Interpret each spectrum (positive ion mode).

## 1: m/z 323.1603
206.1178 100 C12H16NO2+ loss of C4H7NO3
305.1500 99 C16H21N2O4+ loss of H2O
323.1606 94 C16H23N2O5+ (precursor)
223.1444 43 C12H19N2O2+ loss of C4H4O3
168.1022 27 C9H14NO2+ loss of C7H9NO3
100.0394 18 C4H6NO2+
192.1021 16 C11H14NO2+ loss of C5H9NO3
173.1287 12 C8H17N2O2+ loss of C8H6O3
306.1537 10
186.1128 7 C9H16NO3+ loss of C7H7NO2
207.1210 7
165.1025 5 C9H13N2O+ loss of C7H10O4
146.0966 5 C10H12N+ loss of C6H11NO5
184.0971 5 C9H14NO3+ loss of C7H9NO2
138.0551 4 C7H8NO2+ loss of C9H15NO3
107.0493 3
201.1234 3
116.0708 3
120.0809 3
154.0865 3
224.1480 3
110.0714 3
100.0758 3
129.1023 2
183.1131 2
130.0500 2
175.1191 2
136.0758 2
132.1020 2
288.2026 2
Interpretation: C16H23N2O5+; most likely C16H22N2O5 as [M+H]+. No structure assigned. Retention 127 s.

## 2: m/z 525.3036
215.1394 100 C10H19N2O3+
272.1609 79 C12H22N3O4+
155.0817 62 C7H11N2O2+
525.3039 39 C24H41N6O7+ (precursor)
127.0867 32 C6H11N2O+
311.1719 23 C14H23N4O4+
263.1394 23 C14H19N2O3+
254.1503 22 C12H20N3O3+
116.0708 15 C5H10NO2+
283.1768 13 C13H23N4O3+
226.1553 13 C11H20N3O2+
236.1397 13 C12H18N3O2+
169.1338 11 C9H17N2O+
212.1032 9 C9H14N3O3+
273.1642 6
120.0810 6 C8H10N+
507.2929 6 C24H39N6O6+ loss of H2O
216.1432 6
408.2250 5 C19H30N5O5+ loss of C5H11NO2
129.1025 5 C6H13N2O+
110.0715 5 C5H8N3+
314.1719 5 C14H24N3O5+
183.1493 4 C10H19N2O+
197.1287 4 C10H17N2O2+
326.1712 4 C15H24N3O5+ loss of C9H17N3O2
201.1238 4
479.2979 4
468.2821 3
283.1290 3
156.0850 3
280.1294 3
255.1339 3
365.2190 3
187.1082 3
211.1445 3
264.1440 3
Interpretation: C24H41N6O7+; most likely C24H40N6O7 as [M+H]+. No structure assigned. Class: Polypeptides. Retention 129 s.
Possible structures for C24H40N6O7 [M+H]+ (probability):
- CC(C)C(NC(=O)C1CCCN1C(=O)CNC(=O)C(NC(=O)C1CCCN1C(=O)CN)C(C)C)C(=O)O (in silico) (21%)
- something else (79%)

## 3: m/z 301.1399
201.1236 100
283.1292 60 C13H19N2O5+ loss of H2O
165.1025 35 C9H13N2O+ loss of C4H8O5
154.0864 21 C8H12NO2+ loss of C5H9NO4
100.0394 20 C4H6NO2+
183.1130 14 C9H15N2O2+ loss of C4H6O4
101.0235 9 C4H5O3+
138.0915 7 C8H12NO+ loss of C5H9NO5
202.1270 5
168.1021 5 C9H14NO2+ loss of C4H7NO4
284.1326 4
137.1075 4
122.0965 3
112.0394 3
301.1397 3 C13H21N2O6+ (precursor)
140.0707 2
166.0865 2
Interpretation: The ion is C13H21N2O6+. Retention 130 s.

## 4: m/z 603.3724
603.3719 100 C27H51N6O9+ (precursor)
385.2450 59 C18H33N4O5+
419.2505 51 C18H35N4O7+ loss of C9H16N2O2
503.3558 42 C23H47N6O6+ loss of C4H4O3
201.1235 41
303.2394 29 C14H31N4O3+
219.1343 28 C9H19N2O4+
185.1287 22 C9H17N2O2+
267.1343 20 C13H19N2O4+
301.1398 14 C13H21N2O6+
168.1021 9 C9H14NO2+
319.2344 7 C14H31N4O4+
285.1449 7 C13H21N2O5+
504.3587 7
386.2483 6
420.2538 6
183.1131 5 C9H15N2O2+
283.1292 4 C13H19N2O5+
100.0394 4 C4H6NO2+
403.2556 4 C18H35N4O6+
367.2344 3 C18H31N4O4+
165.1025 3 C9H13N2O+
304.2430 2
186.1127 2
202.1271 2
401.2400 2
154.0864 2
167.1181 2
166.0865 2
102.0914 2
203.1393 1
119.1181 1
Interpretation: C27H51N6O9+; most likely C27H50N6O9 as [M+H]+. No structure assigned. Retention 134 s.
Possible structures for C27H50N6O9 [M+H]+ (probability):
- NCCCCCNC(=O)CCC(=O)N(O)CCCCCNC(=O)CCC(=O)N(O)CCCCCNC(=O)CCC(=O)O (in silico) (12%)
- something else (88%)

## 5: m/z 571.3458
201.1235 100
571.3456 98 C26H47N6O8+ (precursor)
387.2241 75 C17H31N4O6+ loss of C9H16N2O2
385.2449 72 C18H33N4O5+ loss of C8H14N2O3
185.1286 54 C9H17N2O2+
267.1342 39 C13H19N2O4+
371.2293 26 C17H31N4O5+
168.1021 22 C9H14NO2+
269.1134 10 C12H17N2O5+
386.2483 10
100.0393 9 C4H6NO2+
183.1130 9 C9H15N2O2+
388.2274 9
283.1291 8 C13H19N2O5+
303.2393 7 C14H31N4O3+
253.1185 7 C12H17N2O4+
187.1079 6 C8H15N2O3+
154.0863 6 C8H12NO2+
367.2344 5 C18H31N4O4+
202.1271 5
285.1448 5 C13H21N2O5+
165.1024 4
186.1127 3
268.1377 3
167.1181 3
469.2297 3
102.0914 3
372.2328 3
186.1320 3
171.1129 2
169.0973 2
Interpretation: C26H47N6O8+; most likely C26H46N6O8 as [M+H]+. No structure assigned. Class: Macrolactams. Retention 134 s.

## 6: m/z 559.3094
187.1079 100 C8H15N2O3+
373.2086 39 C16H29N4O6+ loss of C8H14N2O3
559.3091 18 C24H43N6O9+ (precursor)
269.1135 10 C12H17N2O5+
169.0973 8 C8H13N2O2+
287.1240 5 C12H19N2O6+
188.1113 5
374.2118 4
154.0864 4 C8H12NO2+
140.0707 4 C7H10NO2+
152.0708 3 C8H10NO2+
151.0868 3 C8H11N2O+
170.0813 2 C8H12NO3+
Interpretation: Formula C24H42N6O9, ion [M+H]+. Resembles Desferrioxamine X2 (O=C1CCC(=O)N(O)CCCCNC(=O)CCC(=O)N(O)CCCCNC(=O)CCC(=O)N(O)CCCCN1) but not peak for peak; possibly an isomer. (Macrolactams). Retention 135 s.

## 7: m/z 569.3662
569.3666 100 C27H49N6O7+ (precursor)
369.2502 82 C18H33N4O4+
385.2451 77 C18H33N4O5+ loss of C9H16N2O2
267.1343 42 C13H19N2O4+
185.1287 32 C9H17N2O2+
351.2396 21 C18H31N4O3+
201.1236 12
168.1022 12 C9H14NO2+
370.2535 12
167.1181 12 C9H15N2O+
386.2484 10
467.2509 7 C22H35N4O7+ loss of C5H14N2
303.2395 7 C14H31N4O3+
287.2445 7 C14H31N4O2+
283.1292 7 C13H19N2O5+
268.1381 4
100.0394 4 C4H6NO2+
352.2428 3
266.1505 2
213.1237 2
269.2341 2
203.1393 2
Interpretation: C27H49N6O7+; most likely C27H48N6O7 as [M+H]+. No structure assigned. Retention 140 s.

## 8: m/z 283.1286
165.1026 100 C9H13N2O+ loss of C4H6O4
283.1300 78 C13H19N2O5+ (precursor)
100.0394 71 C4H6NO2+ loss of C9H13NO3
154.0865 52 C8H12NO2+ loss of C5H7NO3
183.1131 43 C9H15N2O2+ loss of C4H4O3
197.1287 24 C10H17N2O2+ loss of C3H2O3
208.0468 24
184.0972 21 C9H14NO3+ loss of C4H5NO2
101.0235 20 C4H5O3+ loss of C9H14N2O2
168.1022 15 C9H14NO2+ loss of C4H5NO3
120.0810 15 C8H10N+ loss of C5H9NO5
138.0916 14 C8H12NO+ loss of C5H7NO4
132.1020 11 C6H14NO2+ loss of C7H5NO3
225.1602 10
242.1868 10
137.1075 10 C8H13N2+ loss of C5H6O5
243.1346 9
112.0395 8 C5H6NO2+ loss of C8H13NO3
166.0867 8 C9H12NO2+ loss of C4H7NO3
122.0966 7 C8H12N+ loss of C5H7NO5
140.0709 6 C7H10NO2+ loss of C6H9NO3
180.0518 6
129.1022 6 C6H13N2O+ loss of C7H6O4
166.1059 5
265.1557 4
128.0345 4
237.1241 4
110.0715 3
180.0410 3
208.0364 3
133.0862 3
164.0461 3
241.1191 3
265.1197 3
262.1707 3
155.0900 2
Interpretation: The ion is C13H19N2O5+. Retention 141 s.

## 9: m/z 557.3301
357.2137 100 C16H29N4O5+
557.3301 76 C25H45N6O8+ (precursor)
201.1235 44
239.1029 28 C11H15N2O4+
157.0974 27 C7H13N2O2+
140.0707 27 C7H10NO2+
158.0814 13 C7H12NO3+
183.1131 12 C9H15N2O2+
358.2170 11
257.1136 9 C11H17N2O5+
401.2398 7 C18H33N4O6+ loss of C7H12N2O2
339.2034 6 C16H27N4O4+
166.0865 5 C9H12NO2+
283.1293 5 C13H19N2O5+
187.1079 5 C8H15N2O3+
539.3190 5 C25H43N6O7+ loss of H2O
319.2344 5 C14H31N4O4+
139.0867 5 C7H11N2O+
439.2193 5 C20H31N4O7+ loss of C5H14N2O
371.2291 4 C17H31N4O5+ loss of C8H14N2O3
154.0864 4
258.1816 4
375.2244 3
165.1025 3
100.0394 3
275.2081 3
301.1400 3
102.0915 3
202.1270 3
457.3137 2
240.1065 2
175.1079 2
Interpretation: C25H45N6O8+; most likely C25H44N6O8 as [M+H]+. No structure assigned. Class: Macrolactams. Retention 148 s.

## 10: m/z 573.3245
187.1079 100 C8H15N2O3+
387.2242 46 C17H31N4O6+ loss of C8H14N2O3
573.3248 30 C25H45N6O9+ (precursor)
201.1235 27
373.2086 21 C16H29N4O6+
269.1134 9 C12H17N2O5+
169.0973 8 C8H13N2O2+
154.0864 5 C8H12NO2+
388.2273 5
283.1292 5 C13H19N2O5+
287.1241 4 C12H19N2O6+
140.0707 4 C7H10NO2+
152.0708 4 C8H10NO2+
188.1113 4
183.1131 3 C9H15N2O2+
301.1399 3 C13H21N2O6+
151.0867 3 C8H11N2O+
100.0394 2 C4H6NO2+
166.0864 2 C9H12NO2+
165.1024 2 C9H13N2O+
Interpretation: 1,11,21-trihydroxy-1,6,11,16,21,26-hexazacyclohentriacontane-2,5,12,15,22,25-hexone, C25H44N6O9, [M+H]+, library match (level 2). SMILES O=C1CCC(=O)N(O)CCCCCNC(=O)CCC(=O)N(O)CCCCNC(=O)CCC(=O)N(O)CCCCN1 Regioisomers cannot be ruled out by MS2. Retention 151 s.

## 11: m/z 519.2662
301.1399 100 C13H21N2O6+
201.1236 55
283.1293 27 C13H19N2O5+
219.1344 12 C9H19N2O4+
302.1433 10
165.1025 4 C9H13N2O+
154.0865 4 C8H12NO2+
102.0915 3
202.1272 3
184.0971 3
100.0394 2
284.1330 2
Interpretation: C22H39N4O10+; most likely C22H38N4O10 as [M+H]+. No structure assigned. Class: Fatty Acyls. Retention 155 s.
Possible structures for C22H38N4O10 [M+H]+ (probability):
- O=C(O)CCC(=O)NCCCCCN(O)C(=O)CCC(=O)NCCCCCN(O)C(=O)CCC(=O)O (in silico) (22%)
- something else (78%)

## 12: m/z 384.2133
184.0970 100 C9H14NO3+
283.1291 84 C13H19N2O5+ loss of C5H11NO
165.1024 11 C9H13N2O+
284.1326 8
100.0394 7 C4H6NO2+
183.1131 6 C9H15N2O2+
185.1003 6
154.0864 4 C8H12NO2+
166.0865 4 C9H12NO2+
183.1494 4
201.1235 3
138.0915 3 C8H12NO+
211.1442 3
Interpretation: Level 3: related to the [M+H]+ ion of Bisucaberin, O=C1CCC(=O)N(O)CCCCCNC(=O)CCC(=O)N(O)CCCCCN1, with -H3N (-17.0265 Da). 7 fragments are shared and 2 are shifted. That gives C18H30N3O6+. Treat the relationship as a lead only. Retention 162 s.

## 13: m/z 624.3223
624.3220 100 C27H47N5NaO10+ (precursor)
524.3060 29 C23H43N5NaO7+ loss of C4H4O3
424.2054 14
423.2219 8
324.1900 6 C14H27N3NaO4+
323.2056 6 C14H28N4NaO3+
525.3086 5
224.0896 5 C9H15NNaO4+
269.1135 5 C12H17N2O5+
606.3113 4 C27H45N5NaO9+ loss of H2O
413.2401 3 C19H33N4O6+
168.1023 3 C9H14NO2+
223.1055 3 C9H16N2NaO3+
187.1078 2 C8H15N2O3+
523.2384 2 C22H36N4NaO9+ loss of C5H11NO
406.1940 2
110.0713 2 C5H8N3+
129.1023 2 C6H13N2O+
106.0628 2 C5H9NNa+
201.1233 2
425.2075 2
398.1614 2
606.2168 1
506.2935 1
166.0863 1 C9H12NO2+
269.1862 1 C14H25N2O3+
132.1019 1 C6H14NO2+
605.2148 1
414.2433 1
283.1292 1
441.2326 1
151.0866 1
100.0393 1
123.0892 1
594.2972 1
120.0808 1
Interpretation: C27H47N5NaO10+; most likely C27H47N5O10 as [M+Na]+. No structure assigned. Retention 169 s.
Possible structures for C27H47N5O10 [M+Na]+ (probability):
- O=C1CCC(=O)N(O)CCCCCNC(=O)CCC(=O)N(O)CCCCCOC(=O)CCC(=O)N(O)CCCCCN1 (46%)
- something else (54%)

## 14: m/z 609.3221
609.3220 100 C26H46N6NaO9+ (precursor)
592.2961 6 C26H43N5NaO9+ loss of NH3
509.3057 2 C22H42N6NaO6+ loss of C4H4O3
409.2064 2 C17H30N4NaO6+
423.2220 2 C18H32N4NaO6+ loss of C8H14N2O3
213.1237 1 C10H17N2O3+
223.1059 1 C9H16N2NaO3+
309.1900 1 C13H26N4NaO3+
201.1233 1
323.2054 1 C14H28N4NaO3+
296.1973 1 C15H26N3O3+
106.0628 1 C5H9NNa+
120.0809 1 C8H10N+
129.1024 1 C6H13N2O+
197.1287 1 C10H17N2O2+
116.0708 1 C5H10NO2+
110.0714 1 C5H8N3+
Interpretation: Best structure, with high confidence: desmethylenylnocardamine, O=C1CCC(=O)N(O)CCCCCNC(=O)CCC(=O)N(O)CCCCNC(=O)CCC(=O)N(O)CCCCCN1 (C26H46N6O9, [M+Na]+). Class: Macrolactams. Retention 170 s.
Possible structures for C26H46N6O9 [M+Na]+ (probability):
- desmethylenylnocardamine, O=C1CCC(=O)N(O)CCCCCNC(=O)CCC(=O)N(O)CCCCNC(=O)CCC(=O)N(O)CCCCCN1 (94%)
- something else (6%)

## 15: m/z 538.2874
152.0708 100 C8H10NO2+
269.1135 82 C12H17N2O5+
283.1292 26 C13H19N2O5+
469.2300 20 C21H33N4O8+ loss of C4H7N
187.1080 19 C8H15N2O3+
166.0865 13 C9H12NO2+
201.1234 10
170.0813 10 C8H12NO3+
151.0868 8 C8H11N2O+
239.1393 8 C12H19N2O3+
253.1549 7 C13H21N2O3+
154.0865 7 C8H12NO2+
165.1025 6 C9H13N2O+
270.1171 6
183.1131 5 C9H15N2O2+
169.0975 5 C8H13N2O2+
120.0809 5 C8H10N+
153.0741 4
129.1022 4
110.0714 3
338.1721 3
470.2343 3
168.1023 3
140.0708 3
352.1882 3
185.1286 2
100.0394 2
124.0759 2
116.0707 2
136.0758 2
Interpretation: The ion is C25H40N5O8+. Another ion of the same compound would help confirm this. Retention 171 s.

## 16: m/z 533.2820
315.1553 100 C14H23N2O6+
201.1235 100
301.1397 54 C13H21N2O6+
283.1291 40 C13H19N2O5+
115.0390 36 C5H7O3+
129.1023 14 C6H13N2O+
229.1549 14 C11H21N2O3+
233.1500 14 C10H21N2O4+
110.0714 11 C5H8N3+
219.1341 11 C9H19N2O4+
120.0810 11 C8H10N+
183.1129 10 C9H15N2O2+
165.1025 10 C9H13N2O+
213.1233 9 C10H17N2O3+
269.1133 8 C12H17N2O5+
184.0970 8 C9H14NO3+
316.1588 8
116.0706 7 C5H10NO2+
166.0862 7 C9H12NO2+
154.0863 7 C8H12NO2+
136.0758 7 C8H10NO+
112.0758 6 C6H10NO+
302.1428 6
187.1077 6 C8H15N2O3+
320.1563 5
138.0915 5 C8H12NO+
241.1183 5 C11H17N2O4+
100.0393 4 C4H6NO2+
202.1269 4
100.0759 4 C5H10NO+
155.0816 4
216.1233 4
102.0915 4
168.1019 4
148.0604 4
102.0552 4
Interpretation: C23H41N4O10+; most likely C23H40N4O10 as [M+H]+. No structure assigned. Class: Fatty Acyls. Retention 175 s.
Possible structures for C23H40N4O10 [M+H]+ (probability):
- COC(=O)CCC(=O)N(O)CCCCCNC(=O)CCC(=O)N(O)CCCCCNC(=O)CCC(=O)O (in silico) (15%)
- O=C(O)CCCC(=O)N(O)CCCCCNC(=O)CCC(=O)N(O)CCCCCNC(=O)CCC(=O)O (in silico) (3%)
- COC(=O)CCC(=O)NCCCCCN(O)C(=O)CCC(=O)NCCCCCN(O)C(=O)CCC(=O)O (in silico) (3%)
- something else (79%)

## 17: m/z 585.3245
187.1078 100 C8H15N2O3+
201.1233 66
283.1289 60 C13H19N2O5+
181.0972 44 C9H13N2O2+
387.2239 31 C17H31N4O6+ loss of C9H14N2O3
199.1078 25 C9H15N2O3+
269.1133 24 C12H17N2O5+
316.1504 23 C13H22N3O6+
483.2451 19 C22H35N4O8+ loss of C4H10N2O
302.1347 15 C12H20N3O6+
153.1023 13 C8H13N2O+
205.1183 12 C8H17N2O4+
401.2397 11 C18H33N4O6+ loss of C8H12N2O3
100.0757 10 C5H10NO+
154.0863 9 C8H12NO2+
185.0922 9 C8H13N2O3+
165.1023 9 C9H13N2O+
469.2295 7 C21H33N4O8+ loss of C5H12N2O
183.1129 7 C9H15N2O2+
166.0864 7 C9H12NO2+
219.1341 7 C9H19N2O4+
167.0816 7 C8H11N2O2+
385.2446 5
152.0707 5 C8H10NO2+
100.0393 5 C4H6NO2+
188.1112 4
140.0706 4 C7H10NO2+
284.1330 4
287.1238 4
388.2271 4
202.1268 3
170.0812 3
151.0867 3
102.0913 3
184.0969 3
139.0866 3
Interpretation: C26H45N6O9+; most likely C26H44N6O9 as [M+H]+. No structure assigned. Class: Macrolactams. Retention 178 s.
Possible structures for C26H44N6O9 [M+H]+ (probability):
- O=C1CCC(=O)N(O)C=CCCCNC(=O)CCC(=O)N(O)CCCCCNC(=O)CCC(=O)N(O)CCCCN1 (in silico) (14%)
- something else (86%)

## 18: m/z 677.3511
291.1342 100 C15H19N2O4+
192.1020 65 C11H14NO2+
305.1498 48 C16H21N2O4+
201.1235 14
206.1177 14 C12H16NO2+
154.0864 11 C8H12NO2+
292.1377 9
306.1533 9
283.1292 5 C13H19N2O5+
387.2242 4
187.1078 4
193.1056 4
100.0393 3
263.1392 2
168.1022 2
301.1391 2
269.1135 2
207.1214 2
Interpretation: Best ion formula, uncertain: C32H49N6O10+. Retention 184 s.

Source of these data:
Organism: Streptomyces sp. CF124
MS platform: Q Exactive
Study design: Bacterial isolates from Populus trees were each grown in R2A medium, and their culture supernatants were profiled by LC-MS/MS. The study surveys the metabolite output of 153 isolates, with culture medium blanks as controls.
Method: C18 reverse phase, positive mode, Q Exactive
Material: culture supernatant
Strain: Streptomyces sp. CF124
Extract: methanol-water (1:1)
Medium: R2A
Title: Populus trees 153 microbial isolates
Repository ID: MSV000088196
